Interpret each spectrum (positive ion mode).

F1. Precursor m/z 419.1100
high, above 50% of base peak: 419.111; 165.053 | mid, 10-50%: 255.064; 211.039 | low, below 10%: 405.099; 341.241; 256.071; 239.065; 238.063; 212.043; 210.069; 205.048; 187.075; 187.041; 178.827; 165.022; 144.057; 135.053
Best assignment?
C22H20NaO7+; most likely C22H20O7 as [M+Na]+. No structure assigned. Likely class: Azaphilones. (p = 0.95). Eluted at 3.2 min.
Structure candidates for C22H20O7 [M+Na]+, most likely first: CC=CC1=CC2=CC(=O)C(C)(OC(=O)c3c(C)cc(O)cc3OC)C(=O)C2=CO1: 30%; other: 70%
Annotated peaks: 187.041 C11H7O3+; 419.111 C22H20NaO7+ (precursor)

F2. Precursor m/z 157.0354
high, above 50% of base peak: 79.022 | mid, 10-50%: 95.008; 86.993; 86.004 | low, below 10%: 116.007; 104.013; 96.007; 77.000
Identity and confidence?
The ion is C4H13O2S2+. (p = 0.97). Eluted at 7.9 min.
Annotated peaks: 79.022 C2H7OS+

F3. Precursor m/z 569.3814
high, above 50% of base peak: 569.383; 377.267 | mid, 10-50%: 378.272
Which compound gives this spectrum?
The ion is C33H54NaO6+. Another ion of the same compound would help confirm this. (p = 0.91). Eluted at 4.5 min.

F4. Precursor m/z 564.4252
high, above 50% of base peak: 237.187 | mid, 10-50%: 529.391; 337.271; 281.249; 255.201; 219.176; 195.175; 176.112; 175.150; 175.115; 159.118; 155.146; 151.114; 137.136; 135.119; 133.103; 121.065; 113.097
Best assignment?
The ion is C33H58NO6+. (p = 0.93). Eluted at 4.5 min.
Annotated peaks: 113.097 C7H13O+; 121.065 C8H9O+; 133.103 C10H13+; 159.118 C12H15+; 175.150 C13H19+; 195.175 C13H23O+; 219.176 C15H23O+; 237.187 C15H25O2+; 281.249 C18H33O2+; 337.271 C21H37O3+; 529.391 C33H53O5+

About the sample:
MS platform: Maxis II HD Bruker q-TOF
Run type: standard
Material: (2R)-2-[(2R,5S)-5-[(2S)-2-hydroxybutyl]oxolan-2-yl]propanoic acid
Project: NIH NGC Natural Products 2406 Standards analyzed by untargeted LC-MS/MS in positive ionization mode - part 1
